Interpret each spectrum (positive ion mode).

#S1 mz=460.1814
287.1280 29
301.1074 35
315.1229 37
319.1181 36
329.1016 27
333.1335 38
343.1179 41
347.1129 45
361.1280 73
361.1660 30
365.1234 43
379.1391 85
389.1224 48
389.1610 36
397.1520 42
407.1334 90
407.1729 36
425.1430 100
Likely formula C20H26O11 ([M+NH4]+, ion C20H30NO11+). Confidence 0.95. RT = 258 s.
Peak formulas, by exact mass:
  425.1430 = C20H25O10+
  407.1334 = C20H23O9+
  389.1224 = C20H21O8+
  379.1391 = C19H23O8+
  365.1234 = C18H21O8+
  361.1280 = C19H21O7+
  347.1129 = C18H19O7+
  343.1179 = C19H19O6+
  333.1335 = C18H21O6+
  329.1016 = C18H17O6+
  319.1181 = C17H19O6+
  315.1229 = C18H19O5+
  301.1074 = C17H17O5+
  287.1280 = C17H19O4+

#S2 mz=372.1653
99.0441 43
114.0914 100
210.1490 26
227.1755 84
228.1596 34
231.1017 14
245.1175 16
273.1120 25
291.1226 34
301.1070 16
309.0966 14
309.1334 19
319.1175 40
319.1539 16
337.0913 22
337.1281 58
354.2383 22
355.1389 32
Composition C17H26NO8+; not identified further. Confidence 1.00. RT = 225 s.
Peak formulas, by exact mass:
  355.1389 = C17H23O8+
  337.1281 = C17H21O7+
  319.1175 = C17H19O6+
  309.1334 = C16H21O6+
  309.0966 = C15H17O7+
  301.1070 = C17H17O5+
  291.1226 = C16H19O5+
  273.1120 = C16H17O4+
  245.1175 = C15H17O3+
  231.1017 = C14H15O3+
  228.1596 = C12H22NO3+
  210.1490 = C12H20NO2+
  99.0441 = C5H7O2+

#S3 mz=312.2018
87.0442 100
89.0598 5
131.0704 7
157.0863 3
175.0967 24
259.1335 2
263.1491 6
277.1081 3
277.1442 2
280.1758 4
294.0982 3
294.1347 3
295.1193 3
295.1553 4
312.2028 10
Likely formula C13H26O7 ([M+NH4]+, ion C13H30NO7+). Class: Organooxygen compounds. Confidence 0.97. RT = 243 s.
Peak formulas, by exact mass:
  312.2028 = C13H30NO7+ (precursor)
  280.1758 = C12H26NO6+
  263.1491 = C12H23O6+
  131.0704 = C6H11O3+
  89.0598 = C4H9O2+
  87.0442 = C4H7O2+
Ranked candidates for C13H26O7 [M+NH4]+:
  COCCOCCOCCOCCOCCOC(C)=O, p=0.18
  2-methoxy-1,4,7,10,13,16-hexaoxacyclooctadecane, COC1COCCOCCOCCOCCOCCO1, p=0.07
  COCCOCCOCCOCCOCCOCC=O, p=0.03
  not listed, p=0.72

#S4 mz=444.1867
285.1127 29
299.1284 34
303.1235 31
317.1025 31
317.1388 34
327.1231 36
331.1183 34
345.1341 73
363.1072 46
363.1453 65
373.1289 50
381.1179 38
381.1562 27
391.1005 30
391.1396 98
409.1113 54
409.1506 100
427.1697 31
Likely formula C20H26O10 ([M+NH4]+, ion C20H30NO10+). Confidence 0.98. RT = 238 s.
Peak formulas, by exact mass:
  409.1506 = C20H25O9+
  391.1396 = C20H23O8+
  381.1562 = C19H25O8+
  381.1179 = C18H21O9+
  373.1289 = C20H21O7+
  363.1453 = C19H23O7+
  363.1072 = C18H19O8+
  345.1341 = C19H21O6+
  331.1183 = C18H19O6+
  327.1231 = C19H19O5+
  317.1388 = C18H21O5+
  317.1025 = C17H17O6+
  303.1235 = C17H19O5+
  299.1284 = C18H19O4+
  285.1127 = C17H17O4+

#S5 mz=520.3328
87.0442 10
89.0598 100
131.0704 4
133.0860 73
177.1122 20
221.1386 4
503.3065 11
Level 2: undecaethylene glycol | C22H46O12 | [M+NH4]+ | OCCOCCOCCOCCOCCOCCOCCOCCOCCOCCOCCO. Class: Organic oxygen compounds > Organooxygen compounds. RT = 252 s.
Peak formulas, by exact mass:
  503.3065 = C22H47O12+
  221.1386 = C10H21O5+ (piece *CCOCCOCCOCCOCCO)
  177.1122 = C8H17O4+ (piece *CCOCCOCCOCCO)
  133.0860 = C6H13O3+ (piece *CCOCCOCCO)
  131.0704 = C6H11O3+
  89.0598 = C4H9O2+ (piece *CCOCCO)
  87.0442 = C4H7O2+

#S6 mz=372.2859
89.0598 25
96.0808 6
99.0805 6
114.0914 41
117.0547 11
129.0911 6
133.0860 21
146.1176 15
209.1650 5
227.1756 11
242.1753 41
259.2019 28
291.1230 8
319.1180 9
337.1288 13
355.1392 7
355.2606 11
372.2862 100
Likely formula C19H37N3O4 ([M+H]+, ion C19H38N3O4+). Confidence 0.99. RT = 252 s.
Peak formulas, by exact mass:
  372.2862 = C19H38N3O4+ (precursor)
  355.2606 = C19H35N2O4+
  259.2019 = C13H27N2O3+
  242.1753 = C13H24NO3+
  227.1756 = C12H23N2O2+
  209.1650 = C12H21N2O+
  146.1176 = C7H16NO2+
  129.0911 = C7H13O2+
  117.0547 = C5H9O3+
  114.0914 = C6H12NO+
  99.0805 = C6H11O+
  96.0808 = C6H10N+
Ranked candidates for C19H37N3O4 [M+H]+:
  COC(=O)CCCCCNC(=O)CCCCCNC(=O)CCCCCN (in silico), p=0.16
  not listed, p=0.84

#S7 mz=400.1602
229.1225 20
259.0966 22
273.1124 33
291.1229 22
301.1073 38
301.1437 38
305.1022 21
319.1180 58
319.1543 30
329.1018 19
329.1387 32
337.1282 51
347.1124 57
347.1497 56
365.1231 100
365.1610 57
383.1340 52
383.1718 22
Likely formula C18H22O9 ([M+NH4]+, ion C18H26NO9+). Confidence 0.99. RT = 258 s.
Peak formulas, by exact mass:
  383.1340 = C18H23O9+
  365.1231 = C18H21O8+
  347.1124 = C18H19O7+
  337.1282 = C17H21O7+
  329.1018 = C18H17O6+
  319.1180 = C17H19O6+
  305.1022 = C16H17O6+
  301.1073 = C17H17O5+
  291.1229 = C16H19O5+
  273.1124 = C16H17O4+
  259.0966 = C15H15O4+
  229.1225 = C15H17O2+

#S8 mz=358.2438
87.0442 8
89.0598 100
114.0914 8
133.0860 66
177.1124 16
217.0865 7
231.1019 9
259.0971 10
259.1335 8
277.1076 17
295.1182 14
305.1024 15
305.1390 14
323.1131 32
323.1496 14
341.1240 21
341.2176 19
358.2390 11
Likely formula C15H32O8 ([M+NH4]+, ion C15H36NO8+). Class: Organooxygen compounds. Confidence 1.00. RT = 229 s.
Peak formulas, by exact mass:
  341.2176 = C15H33O8+
  177.1124 = C8H17O4+
  133.0860 = C6H13O3+
  89.0598 = C4H9O2+
  87.0442 = C4H7O2+
Ranked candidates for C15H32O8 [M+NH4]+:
  COCCOCCOCCOCCOCCOCCOCCO, p=0.08
  OCCCOCCOCCOCCOCCOCCOCCO, p=0.05
  not listed, p=0.87

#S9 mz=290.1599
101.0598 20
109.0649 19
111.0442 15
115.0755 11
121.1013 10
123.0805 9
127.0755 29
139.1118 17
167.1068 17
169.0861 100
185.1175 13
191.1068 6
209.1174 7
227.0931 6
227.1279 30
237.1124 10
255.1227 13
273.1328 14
Composition C13H24NO6+; not identified further. Confidence 0.99. RT = 228 s.
Peak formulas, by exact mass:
  273.1328 = C13H21O6+
  255.1227 = C13H19O5+
  237.1124 = C13H17O4+
  227.1279 = C12H19O4+
  209.1174 = C12H17O3+
  191.1068 = C12H15O2+
  185.1175 = C10H17O3+
  169.0861 = C9H13O3+
  167.1068 = C10H15O2+
  139.1118 = C9H15O+
  127.0755 = C7H11O2+
  123.0805 = C8H11O+
  121.1013 = C9H13+
  115.0755 = C6H11O2+
  111.0442 = C6H7O2+
  109.0649 = C7H9O+
  101.0598 = C5H9O2+

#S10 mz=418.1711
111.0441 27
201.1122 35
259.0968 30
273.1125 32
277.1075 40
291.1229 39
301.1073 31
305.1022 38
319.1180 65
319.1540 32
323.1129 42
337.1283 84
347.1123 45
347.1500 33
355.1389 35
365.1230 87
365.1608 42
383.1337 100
Likely formula C18H24O10 ([M+NH4]+, ion C18H28NO10+). Confidence 0.94. RT = 255 s.
Peak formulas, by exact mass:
  383.1337 = C18H23O9+
  365.1230 = C18H21O8+
  355.1389 = C17H23O8+
  347.1123 = C18H19O7+
  337.1283 = C17H21O7+
  323.1129 = C16H19O7+
  319.1180 = C17H19O6+
  305.1022 = C16H17O6+
  301.1073 = C17H17O5+
  291.1229 = C16H19O5+
  277.1075 = C15H17O5+
  273.1125 = C16H17O4+
  259.0968 = C15H15O4+
  201.1122 = C10H17O4+
  111.0441 = C6H7O2+

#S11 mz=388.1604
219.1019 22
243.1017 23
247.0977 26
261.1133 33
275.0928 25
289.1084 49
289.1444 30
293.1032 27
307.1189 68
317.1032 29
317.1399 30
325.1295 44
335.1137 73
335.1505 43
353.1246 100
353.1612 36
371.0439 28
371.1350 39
Likely formula C17H22O9 ([M+NH4]+, ion C17H26NO9+). Class: Prenol lipids. Confidence 0.98. RT = 242 s.
Peak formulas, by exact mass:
  371.1350 = C17H23O9+
  353.1246 = C17H21O8+
  335.1137 = C17H19O7+
  325.1295 = C16H21O7+
  317.1032 = C17H17O6+
  307.1189 = C16H19O6+
  293.1032 = C15H17O6+
  289.1084 = C16H17O5+
  275.0928 = C15H15O5+
  261.1133 = C15H17O4+
  247.0977 = C14H15O4+
  243.1017 = C15H15O3+
  219.1019 = C13H15O3+

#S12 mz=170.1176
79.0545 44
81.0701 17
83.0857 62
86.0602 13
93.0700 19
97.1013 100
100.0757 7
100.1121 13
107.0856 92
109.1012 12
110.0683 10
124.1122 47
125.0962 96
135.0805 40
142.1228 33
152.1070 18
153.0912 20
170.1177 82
Composition C9H16NO2+; not identified further. Confidence 1.00. RT = 250 s.
Peak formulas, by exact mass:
  170.1177 = C9H16NO2+ (precursor)
  153.0912 = C9H13O2+
  152.1070 = C9H14NO+
  142.1228 = C8H16NO+
  135.0805 = C9H11O+
  125.0962 = C8H13O+
  124.1122 = C8H14N+
  109.1012 = C8H13+
  107.0856 = C8H11+
  100.1121 = C6H14N+
  100.0757 = C5H10NO+
  97.1013 = C7H13+
  93.0700 = C7H9+
  86.0602 = C4H8NO+
  83.0857 = C6H11+
  81.0701 = C6H9+
  79.0545 = C6H7+

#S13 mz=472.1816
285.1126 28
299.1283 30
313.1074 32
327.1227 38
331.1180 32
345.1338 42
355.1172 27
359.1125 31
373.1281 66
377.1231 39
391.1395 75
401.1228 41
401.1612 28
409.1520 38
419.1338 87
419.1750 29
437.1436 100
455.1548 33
Likely formula C21H26O11 ([M+NH4]+, ion C21H30NO11+). Confidence 0.95. RT = 248 s.
Peak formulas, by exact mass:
  455.1548 = C21H27O11+
  437.1436 = C21H25O10+
  419.1338 = C21H23O9+
  401.1228 = C21H21O8+
  391.1395 = C20H23O8+
  377.1231 = C19H21O8+
  373.1281 = C20H21O7+
  359.1125 = C19H19O7+
  355.1172 = C20H19O6+
  345.1338 = C19H21O6+
  331.1180 = C18H19O6+
  327.1227 = C19H19O5+
  313.1074 = C18H17O5+
  299.1283 = C18H19O4+

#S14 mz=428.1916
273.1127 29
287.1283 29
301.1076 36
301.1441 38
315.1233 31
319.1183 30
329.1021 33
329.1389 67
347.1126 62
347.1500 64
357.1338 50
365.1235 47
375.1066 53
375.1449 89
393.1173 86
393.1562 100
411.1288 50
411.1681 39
Likely formula C20H26O9 ([M+NH4]+, ion C20H30NO9+). Confidence 0.96. RT = 253 s.
Peak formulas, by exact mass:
  393.1562 = C20H25O8+
  375.1449 = C20H23O7+
  365.1235 = C18H21O8+
  357.1338 = C20H21O6+
  347.1500 = C19H23O6+
  347.1126 = C18H19O7+
  329.1389 = C19H21O5+
  329.1021 = C18H17O6+
  319.1183 = C17H19O6+
  315.1233 = C18H19O5+
  301.1441 = C18H21O4+
  301.1076 = C17H17O5+
  287.1283 = C17H19O4+

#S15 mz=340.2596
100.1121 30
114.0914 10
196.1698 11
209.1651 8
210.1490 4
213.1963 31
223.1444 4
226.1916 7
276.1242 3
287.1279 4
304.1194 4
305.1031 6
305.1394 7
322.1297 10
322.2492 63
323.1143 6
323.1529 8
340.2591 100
Likely formula C18H33N3O3 ([M+H]+, ion C18H34N3O3+). Confidence 0.91. RT = 236 s.
Peak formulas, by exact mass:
  340.2591 = C18H34N3O3+ (precursor)
  322.2492 = C18H32N3O2+
  226.1916 = C12H24N3O+
  223.1444 = C12H19N2O2+
  213.1963 = C12H25N2O+
  210.1490 = C12H20NO2+
  209.1651 = C12H21N2O+
  196.1698 = C12H22NO+
  114.0914 = C6H12NO+
  100.1121 = C6H14N+
Ranked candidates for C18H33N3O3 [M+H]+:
  O=C1CCCCCNC(=O)CCCCC(=O)NCCCCCCN1 (in silico), p=0.17
  O=C1CCCCCNC(=O)CCCCCNC(=O)CCCCCN1, p=0.12
  not listed, p=0.71

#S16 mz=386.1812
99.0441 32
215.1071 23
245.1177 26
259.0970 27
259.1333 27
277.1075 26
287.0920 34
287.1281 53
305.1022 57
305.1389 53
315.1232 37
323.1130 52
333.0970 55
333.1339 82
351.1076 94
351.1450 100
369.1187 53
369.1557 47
Likely formula C18H24O8 ([M+NH4]+, ion C18H28NO8+). Confidence 0.98. RT = 230 s.
Peak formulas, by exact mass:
  369.1557 = C18H25O8+
  351.1450 = C18H23O7+
  333.1339 = C18H21O6+
  323.1130 = C16H19O7+
  315.1232 = C18H19O5+
  305.1389 = C17H21O5+
  305.1022 = C16H17O6+
  287.1281 = C17H19O4+
  287.0920 = C16H15O5+
  277.1075 = C15H17O5+
  259.1333 = C16H19O3+
  259.0970 = C15H15O4+
  245.1177 = C15H17O3+
  99.0441 = C5H7O2+

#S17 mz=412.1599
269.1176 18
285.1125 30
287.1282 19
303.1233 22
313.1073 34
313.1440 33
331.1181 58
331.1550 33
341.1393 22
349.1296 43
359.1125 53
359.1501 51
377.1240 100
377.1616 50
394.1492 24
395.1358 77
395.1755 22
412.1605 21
Composition C19H26NO9+; not identified further. Confidence 0.99. RT = 234 s.
Peak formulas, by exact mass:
  412.1605 = C19H26NO9+ (precursor)
  394.1492 = C19H24NO8+
  377.1240 = C19H21O8+
  359.1125 = C19H19O7+
  349.1296 = C18H21O7+
  331.1181 = C18H19O6+
  313.1073 = C18H17O5+
  303.1233 = C17H19O5+
  287.1282 = C17H19O4+
  285.1125 = C17H17O4+
  269.1176 = C17H17O3+

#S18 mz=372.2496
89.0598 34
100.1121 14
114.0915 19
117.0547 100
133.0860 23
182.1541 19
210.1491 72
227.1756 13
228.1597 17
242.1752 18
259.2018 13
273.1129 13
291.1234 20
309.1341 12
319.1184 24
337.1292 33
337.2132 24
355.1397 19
Tentative composition C18H34N3O5+. Confidence 0.51. RT = 239 s.
Peak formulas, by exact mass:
  337.2132 = C18H29N2O4+
  259.2018 = C13H27N2O3+
  242.1752 = C13H24NO3+
  228.1597 = C12H22NO3+
  227.1756 = C12H23N2O2+
  210.1491 = C12H20NO2+
  182.1541 = C11H20NO+
  117.0547 = C5H9O3+
  114.0915 = C6H12NO+
  100.1121 = C6H14N+

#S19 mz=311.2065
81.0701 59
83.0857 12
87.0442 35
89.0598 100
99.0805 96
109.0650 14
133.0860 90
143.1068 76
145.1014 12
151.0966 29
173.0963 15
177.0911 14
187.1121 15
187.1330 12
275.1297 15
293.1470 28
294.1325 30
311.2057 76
Likely formula C14H30O7 ([M+H]+, ion C14H31O7+). Confidence 0.98. RT = 254 s.
Peak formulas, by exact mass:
  311.2057 = C14H31O7+ (precursor)
  151.0966 = C6H15O4+
  145.1014 = C11H13+
  143.1068 = C8H15O2+
  133.0860 = C6H13O3+
  109.0650 = C7H9O+
  99.0805 = C6H11O+
  89.0598 = C4H9O2+
  87.0442 = C4H7O2+
  83.0857 = C6H11+
  81.0701 = C6H9+

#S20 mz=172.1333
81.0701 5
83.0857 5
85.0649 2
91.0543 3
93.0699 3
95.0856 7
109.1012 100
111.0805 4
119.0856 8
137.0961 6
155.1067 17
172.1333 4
Likely formula C9H14O2 ([M+NH4]+, ion C9H18NO2+). Confidence 0.83. RT = 255 s.
Peak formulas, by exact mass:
  172.1333 = C9H18NO2+ (precursor)
  155.1067 = C9H15O2+
  137.0961 = C9H13O+
  119.0856 = C9H11+
  111.0805 = C7H11O+
  109.1012 = C8H13+
  95.0856 = C7H11+
  83.0857 = C6H11+
  81.0701 = C6H9+

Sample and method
Source given for the study: environmental samples
Instrument: Q Exactive
Study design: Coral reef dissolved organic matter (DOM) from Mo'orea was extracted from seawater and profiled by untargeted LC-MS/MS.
Material: seawater DOM (PPL extract)
Method: Q Exactive LC-MS/MS, PPL extract
Setting: coral reef, Mo'orea
Dataset: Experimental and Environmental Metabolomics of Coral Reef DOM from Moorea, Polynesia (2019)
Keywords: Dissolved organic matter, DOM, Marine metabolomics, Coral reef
